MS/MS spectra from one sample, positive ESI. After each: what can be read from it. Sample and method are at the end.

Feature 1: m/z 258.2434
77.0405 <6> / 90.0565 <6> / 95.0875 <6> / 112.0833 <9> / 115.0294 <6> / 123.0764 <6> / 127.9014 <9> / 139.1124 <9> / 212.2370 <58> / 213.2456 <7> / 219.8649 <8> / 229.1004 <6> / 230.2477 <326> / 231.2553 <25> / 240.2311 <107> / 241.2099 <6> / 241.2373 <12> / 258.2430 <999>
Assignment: C15H32NO2+; most likely C15H31NO2 as [M+H]+. No structure assigned. Confidence 0.94. Retention 4.9 min.

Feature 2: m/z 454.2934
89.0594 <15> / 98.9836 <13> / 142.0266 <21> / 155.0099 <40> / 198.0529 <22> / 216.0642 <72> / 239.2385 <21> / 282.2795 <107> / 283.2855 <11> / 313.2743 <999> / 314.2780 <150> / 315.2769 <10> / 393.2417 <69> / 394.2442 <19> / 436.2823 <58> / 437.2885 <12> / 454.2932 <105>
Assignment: Level 3: LPE 16:0 | C21H44NO7P | [M+H]+. The spectrum gives chain length, not branching or attachment site. Retention 4.9 min.

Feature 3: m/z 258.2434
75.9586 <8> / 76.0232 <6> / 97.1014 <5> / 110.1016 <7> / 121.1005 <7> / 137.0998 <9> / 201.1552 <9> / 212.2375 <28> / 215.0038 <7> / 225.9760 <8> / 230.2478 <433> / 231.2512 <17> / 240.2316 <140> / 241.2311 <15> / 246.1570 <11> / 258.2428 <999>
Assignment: C15H32NO2+; most likely C15H31NO2 as [M+H]+. No structure assigned. Confidence 0.94. Retention 4.9 min.

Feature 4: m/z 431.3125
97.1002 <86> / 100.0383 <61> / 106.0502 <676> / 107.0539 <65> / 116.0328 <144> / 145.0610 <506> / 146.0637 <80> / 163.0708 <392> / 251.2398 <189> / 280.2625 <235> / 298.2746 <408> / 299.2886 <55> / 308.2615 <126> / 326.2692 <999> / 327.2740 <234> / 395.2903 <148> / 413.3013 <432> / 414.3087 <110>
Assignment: C22H43N2O6+; most likely C22H42N2O6 as [M+H]+. No structure assigned. Confidence 0.98. Retention 4.9 min.
Possible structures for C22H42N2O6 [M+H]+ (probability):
  46% N-3-hydroxy-13-methyl-hexadecanoyl glycyl-serine, CC(C)CCCCCCCCCCCC(O)CC(=O)NCC(=O)NC(CO)C(=O)O
  4% CCCCCCCCCCCCCCC(O)CC(=O)NCC(=O)NC(CO)C(=O)O (in silico)
  50% none of these

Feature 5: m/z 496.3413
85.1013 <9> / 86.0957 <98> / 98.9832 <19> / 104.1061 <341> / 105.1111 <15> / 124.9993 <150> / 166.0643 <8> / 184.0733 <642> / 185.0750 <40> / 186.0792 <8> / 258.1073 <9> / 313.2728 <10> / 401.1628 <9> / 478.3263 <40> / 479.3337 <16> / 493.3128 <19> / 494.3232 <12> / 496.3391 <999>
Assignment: LPC 16:0, C24H50NO7P, [M+H]+; lysophosphatidylcholine by its class-specific fragments. Branching and the place of the chain on the backbone are not determined. Retention 5.0 min.

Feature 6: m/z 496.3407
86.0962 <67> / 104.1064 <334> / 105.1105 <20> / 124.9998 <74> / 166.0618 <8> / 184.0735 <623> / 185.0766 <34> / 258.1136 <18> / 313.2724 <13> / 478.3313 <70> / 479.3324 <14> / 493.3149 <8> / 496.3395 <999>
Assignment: LPC 16:0, C24H50NO7P, [M+H]+; lysophosphatidylcholine by its class-specific fragments. Retention 5.1 min.

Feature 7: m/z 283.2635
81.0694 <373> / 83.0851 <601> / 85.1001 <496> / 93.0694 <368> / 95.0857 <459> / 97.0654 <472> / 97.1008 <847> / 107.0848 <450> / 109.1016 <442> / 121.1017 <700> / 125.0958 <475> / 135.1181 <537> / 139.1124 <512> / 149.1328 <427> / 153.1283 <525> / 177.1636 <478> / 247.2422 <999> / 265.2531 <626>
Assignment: The ion is C18H35O2+. Confidence 1.00. Retention 5.5 min.

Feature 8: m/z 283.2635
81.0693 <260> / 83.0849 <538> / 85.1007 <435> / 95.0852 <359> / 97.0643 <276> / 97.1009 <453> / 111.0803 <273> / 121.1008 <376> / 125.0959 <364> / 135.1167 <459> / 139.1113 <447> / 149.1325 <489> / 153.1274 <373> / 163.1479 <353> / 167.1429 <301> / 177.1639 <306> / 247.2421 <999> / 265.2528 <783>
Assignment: The ion is C18H35O2+. Confidence 1.00. Retention 5.5 min.

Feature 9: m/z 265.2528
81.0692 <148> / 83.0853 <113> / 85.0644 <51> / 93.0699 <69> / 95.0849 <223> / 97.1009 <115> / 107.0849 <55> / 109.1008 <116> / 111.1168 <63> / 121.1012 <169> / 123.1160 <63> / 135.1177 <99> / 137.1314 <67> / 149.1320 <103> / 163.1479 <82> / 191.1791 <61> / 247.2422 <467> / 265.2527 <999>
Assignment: The ion is C18H33O+. Class: Fatty Acyls. Confidence 1.00. Retention 5.5 min.

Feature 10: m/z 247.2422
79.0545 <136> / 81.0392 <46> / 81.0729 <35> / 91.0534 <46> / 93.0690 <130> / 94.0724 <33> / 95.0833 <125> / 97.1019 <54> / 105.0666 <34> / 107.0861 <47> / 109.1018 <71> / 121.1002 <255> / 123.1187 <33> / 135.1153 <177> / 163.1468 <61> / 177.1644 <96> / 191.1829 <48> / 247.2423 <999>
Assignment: The ion is C18H31+. Another ion of the same compound would help confirm this. Confidence 0.98. Retention 5.5 min.

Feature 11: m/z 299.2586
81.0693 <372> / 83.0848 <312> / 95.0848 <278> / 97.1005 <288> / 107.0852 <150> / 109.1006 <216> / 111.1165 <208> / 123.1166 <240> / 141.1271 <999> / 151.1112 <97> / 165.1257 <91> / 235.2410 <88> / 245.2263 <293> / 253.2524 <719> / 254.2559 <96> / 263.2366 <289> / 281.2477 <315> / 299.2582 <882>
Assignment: The ion is C18H35O3+. Class: Fatty Acyls. Confidence 1.00. Retention 5.7 min.

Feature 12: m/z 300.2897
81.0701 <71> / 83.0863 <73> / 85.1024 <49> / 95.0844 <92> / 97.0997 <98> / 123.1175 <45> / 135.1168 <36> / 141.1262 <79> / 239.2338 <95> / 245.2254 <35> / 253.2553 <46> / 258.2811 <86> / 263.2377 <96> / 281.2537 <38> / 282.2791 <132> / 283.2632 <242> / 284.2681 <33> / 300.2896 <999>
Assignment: The ion is C18H38NO2+. Confidence 1.00. Retention 5.9 min.

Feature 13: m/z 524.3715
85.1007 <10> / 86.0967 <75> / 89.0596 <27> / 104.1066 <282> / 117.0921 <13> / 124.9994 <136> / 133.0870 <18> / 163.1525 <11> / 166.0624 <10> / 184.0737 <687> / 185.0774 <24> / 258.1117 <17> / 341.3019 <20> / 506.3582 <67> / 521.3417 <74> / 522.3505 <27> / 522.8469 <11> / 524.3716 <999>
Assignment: Level 3: LPC 18:0 | C26H54NO7P | [M+H]+. Branching and the place of the chain on the backbone are not determined. Retention 5.9 min.

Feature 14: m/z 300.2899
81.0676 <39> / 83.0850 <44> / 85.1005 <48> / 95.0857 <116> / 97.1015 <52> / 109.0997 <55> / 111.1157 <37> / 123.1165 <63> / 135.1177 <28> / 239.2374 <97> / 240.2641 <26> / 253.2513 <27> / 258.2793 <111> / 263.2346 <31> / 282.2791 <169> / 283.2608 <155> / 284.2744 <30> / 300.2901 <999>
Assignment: The ion is C18H38NO2+. Confidence 1.00. Retention 5.9 min.
Possible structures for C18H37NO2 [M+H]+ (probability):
  22% Palmitoylethanolamide, CCCCCCCCCCCCCCCC(=O)NCCO
  78% none of these

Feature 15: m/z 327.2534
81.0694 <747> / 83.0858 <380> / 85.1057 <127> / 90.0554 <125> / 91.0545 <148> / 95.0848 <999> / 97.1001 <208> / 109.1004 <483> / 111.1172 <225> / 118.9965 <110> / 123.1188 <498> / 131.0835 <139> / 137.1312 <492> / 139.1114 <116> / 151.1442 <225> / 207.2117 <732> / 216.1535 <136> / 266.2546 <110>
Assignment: The ion is C19H35O4+. Confidence 0.98. Retention 5.9 min.

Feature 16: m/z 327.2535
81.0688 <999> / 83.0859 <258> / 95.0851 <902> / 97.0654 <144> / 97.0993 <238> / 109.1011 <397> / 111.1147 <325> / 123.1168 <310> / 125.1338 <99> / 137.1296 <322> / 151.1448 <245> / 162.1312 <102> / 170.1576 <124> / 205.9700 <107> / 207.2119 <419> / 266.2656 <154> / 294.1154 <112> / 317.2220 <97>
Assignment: The ion is C19H35O4+. Confidence 0.94. Retention 5.9 min.

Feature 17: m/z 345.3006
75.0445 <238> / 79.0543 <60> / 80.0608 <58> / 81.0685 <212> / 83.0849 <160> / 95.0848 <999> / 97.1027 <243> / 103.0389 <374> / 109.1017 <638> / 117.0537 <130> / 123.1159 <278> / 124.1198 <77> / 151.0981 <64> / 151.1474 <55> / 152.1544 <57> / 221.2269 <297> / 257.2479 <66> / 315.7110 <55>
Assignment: The ion is C20H41O4+. Confidence 0.95. Retention 5.9 min.

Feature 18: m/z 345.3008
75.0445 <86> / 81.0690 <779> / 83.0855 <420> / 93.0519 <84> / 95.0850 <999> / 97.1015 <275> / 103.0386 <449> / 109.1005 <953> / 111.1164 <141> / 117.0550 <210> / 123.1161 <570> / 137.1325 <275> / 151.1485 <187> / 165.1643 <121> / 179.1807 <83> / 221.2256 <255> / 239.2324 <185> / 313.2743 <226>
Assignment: C20H41O4+; most likely C20H40O4 as [M+H]+. No structure assigned. Class: Glycerolipids. Confidence 0.91. Retention 5.9 min.
Possible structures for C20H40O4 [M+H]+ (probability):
  24% 3-[(Z)-2-methoxyhexadec-4-enoxy]propane-1,2-diol, CCCCCCCCCCCC=CCC(COCC(O)CO)OC
  76% none of these

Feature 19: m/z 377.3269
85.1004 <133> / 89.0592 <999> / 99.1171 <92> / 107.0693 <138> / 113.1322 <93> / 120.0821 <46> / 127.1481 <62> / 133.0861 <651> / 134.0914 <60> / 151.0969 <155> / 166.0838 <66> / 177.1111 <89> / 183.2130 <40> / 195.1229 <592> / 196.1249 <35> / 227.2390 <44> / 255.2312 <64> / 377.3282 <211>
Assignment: C21H45O5+; most likely C21H44O5 as [M+H]+. No structure assigned. Confidence 0.98. Retention 6.1 min.
Possible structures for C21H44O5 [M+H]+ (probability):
  43% 2-[2-[2-(2-tridecoxyethoxy)ethoxy]ethoxy]ethanol, CCCCCCCCCCCCCOCCOCCOCCOCCO
  5% 2-[2-[2-[2-(11-methyldodecoxy)ethoxy]ethoxy]ethoxy]ethanol, CC(C)CCCCCCCCCCOCCOCCOCCOCCO
  52% none of these

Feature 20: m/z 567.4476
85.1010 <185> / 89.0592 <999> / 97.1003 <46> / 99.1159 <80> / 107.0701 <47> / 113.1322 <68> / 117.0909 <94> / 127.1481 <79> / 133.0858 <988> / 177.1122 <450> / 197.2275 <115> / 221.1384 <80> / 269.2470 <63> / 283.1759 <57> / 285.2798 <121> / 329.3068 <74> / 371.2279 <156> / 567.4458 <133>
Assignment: C30H63O9+; most likely C30H62O9 as [M+H]+. No structure assigned. Class: Organooxygen compounds. Confidence 0.96. Retention 6.5 min.
Possible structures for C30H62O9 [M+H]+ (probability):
  49% CCCCCCCCCCCCCCOCCOCCOCCOCCOCCOCCOCCOCCO
  51% none of these

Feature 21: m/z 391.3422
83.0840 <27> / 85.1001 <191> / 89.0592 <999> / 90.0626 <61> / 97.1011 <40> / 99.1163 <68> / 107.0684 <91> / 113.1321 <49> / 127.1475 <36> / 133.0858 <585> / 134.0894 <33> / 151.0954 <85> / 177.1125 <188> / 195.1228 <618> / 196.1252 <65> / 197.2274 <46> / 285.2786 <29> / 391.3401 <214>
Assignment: C22H47O5+; most likely C22H46O5 as [M+H]+. No structure assigned. Confidence 0.99. Retention 6.6 min.
Possible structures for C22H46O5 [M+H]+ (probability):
  48% 2-[2-[2-(2-tetradecoxyethoxy)ethoxy]ethoxy]ethanol, CCCCCCCCCCCCCCOCCOCCOCCOCCO
  52% none of these

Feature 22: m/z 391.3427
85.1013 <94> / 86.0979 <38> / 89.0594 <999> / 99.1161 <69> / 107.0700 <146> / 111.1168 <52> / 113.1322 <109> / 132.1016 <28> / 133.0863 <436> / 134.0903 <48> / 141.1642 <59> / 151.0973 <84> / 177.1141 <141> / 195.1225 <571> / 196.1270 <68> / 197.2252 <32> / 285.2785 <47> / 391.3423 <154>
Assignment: C22H47O5+; most likely C22H46O5 as [M+H]+. No structure assigned. Class: Organooxygen compounds. Confidence 0.98. Retention 6.6 min.
Possible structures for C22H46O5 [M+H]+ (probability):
  48% 2-[2-[2-(2-tetradecoxyethoxy)ethoxy]ethoxy]ethanol, CCCCCCCCCCCCCCOCCOCCOCCOCCO
  52% none of these

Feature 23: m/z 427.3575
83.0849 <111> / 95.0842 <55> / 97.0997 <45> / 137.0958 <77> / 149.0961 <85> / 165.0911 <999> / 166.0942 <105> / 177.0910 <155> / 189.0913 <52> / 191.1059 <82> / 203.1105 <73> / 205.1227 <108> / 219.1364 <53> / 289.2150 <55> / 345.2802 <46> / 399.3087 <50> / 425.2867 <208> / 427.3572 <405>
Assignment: The ion is C29H47O2+. Confidence 0.94. Retention 6.7 min.
Possible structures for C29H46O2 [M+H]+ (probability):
  28% CC(C)=CCCC(C)=CCCC(C)CCCC1(C)CCc2c(C)c(O)c(C)c(C)c2O1
  72% none of these

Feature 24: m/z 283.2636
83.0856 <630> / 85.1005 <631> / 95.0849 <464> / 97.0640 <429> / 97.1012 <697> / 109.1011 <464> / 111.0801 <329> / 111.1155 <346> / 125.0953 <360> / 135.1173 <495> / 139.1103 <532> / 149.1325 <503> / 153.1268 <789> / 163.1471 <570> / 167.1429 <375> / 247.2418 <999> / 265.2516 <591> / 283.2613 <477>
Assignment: The ion is C18H35O2+. Confidence 1.00. Retention 7.0 min.

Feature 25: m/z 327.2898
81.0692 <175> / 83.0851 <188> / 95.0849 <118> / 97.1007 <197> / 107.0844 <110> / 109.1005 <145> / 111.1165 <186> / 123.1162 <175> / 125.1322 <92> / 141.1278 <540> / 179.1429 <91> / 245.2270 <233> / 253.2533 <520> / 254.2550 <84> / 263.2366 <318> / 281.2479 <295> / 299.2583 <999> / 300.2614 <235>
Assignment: C20H39O3+; most likely C20H38O3 as [M+H]+. No structure assigned. Confidence 0.98. Retention 7.0 min.
Possible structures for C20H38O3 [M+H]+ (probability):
  25% ethyl 10-oxooctadecanoate, CCCCCCCCC(=O)CCCCCCCCC(=O)OCC
  75% none of these

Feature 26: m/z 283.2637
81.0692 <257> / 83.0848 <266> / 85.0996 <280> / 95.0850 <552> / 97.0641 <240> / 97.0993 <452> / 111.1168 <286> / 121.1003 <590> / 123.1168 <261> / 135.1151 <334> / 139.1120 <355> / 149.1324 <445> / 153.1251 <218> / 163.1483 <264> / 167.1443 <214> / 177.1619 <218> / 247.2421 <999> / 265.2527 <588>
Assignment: The ion is C18H35O2+. Confidence 1.00. Retention 7.1 min.

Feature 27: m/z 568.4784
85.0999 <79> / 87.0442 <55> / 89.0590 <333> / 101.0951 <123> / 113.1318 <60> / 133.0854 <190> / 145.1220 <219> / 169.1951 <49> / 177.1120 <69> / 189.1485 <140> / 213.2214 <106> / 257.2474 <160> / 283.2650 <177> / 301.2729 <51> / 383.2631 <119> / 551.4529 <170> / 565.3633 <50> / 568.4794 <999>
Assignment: C30H66NO8+; most likely C30H62O8 as [M+NH4]+. No structure assigned. Confidence 0.96. Retention 7.2 min.
Possible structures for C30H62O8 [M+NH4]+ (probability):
  45% CCCCCCCCCCCCOCCOCCOCCOCCOCCOCCOCCOCCCC
  5% CCCCCCCCCCCCCCCCOCCOCCOCCOCCOCCOCCOCCO
  3% CCCCCCCCCCCCOCCOCCOCCOCCOCCOCCOCCOCC(C)C (in silico)
  47% none of these

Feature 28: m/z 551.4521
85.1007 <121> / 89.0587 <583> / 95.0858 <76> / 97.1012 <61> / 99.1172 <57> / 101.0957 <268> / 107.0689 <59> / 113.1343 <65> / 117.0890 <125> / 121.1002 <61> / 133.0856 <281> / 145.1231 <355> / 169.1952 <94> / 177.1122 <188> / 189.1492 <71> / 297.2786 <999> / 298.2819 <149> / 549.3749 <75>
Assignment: C30H63O8+; most likely C30H62O8 as [M+H]+. No structure assigned. Confidence 0.92. Retention 7.2 min.
Possible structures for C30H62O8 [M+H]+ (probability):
  45% CCCCCCCCCCCCOCCOCCOCCOCCOCCOCCOCCOCCCC
  7% CCCCCCCCCCCCCCCCOCCOCCOCCOCCOCCOCCOCCO
  3% CCCCCCCCCCCCOCC(C)OCC(C)OCC(C)OCC(C)OCCOCCOCCO
  45% none of these

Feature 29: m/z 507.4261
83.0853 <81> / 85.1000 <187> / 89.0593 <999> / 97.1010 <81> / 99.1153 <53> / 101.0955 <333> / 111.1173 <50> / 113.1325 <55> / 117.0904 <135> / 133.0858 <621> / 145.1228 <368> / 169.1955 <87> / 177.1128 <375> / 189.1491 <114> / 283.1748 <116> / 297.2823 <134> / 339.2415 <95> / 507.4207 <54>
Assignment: C28H59O7+; most likely C28H58O7 as [M+H]+. No structure assigned. Confidence 0.93. Retention 7.3 min.
Possible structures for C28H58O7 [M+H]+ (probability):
  44% CCCCCCCCCCCCCCCCOCCOCCOCCOCCOCCOCCO
  56% none of these

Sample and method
Source: Homo sapiens
Instrument: maXis
Extract: 90% ethanol
Method: RP C18 LC-MS/MS positive, maXis qTOF
Material: feces (swab extract)
Title: AMG 500 antibiotics 09222016
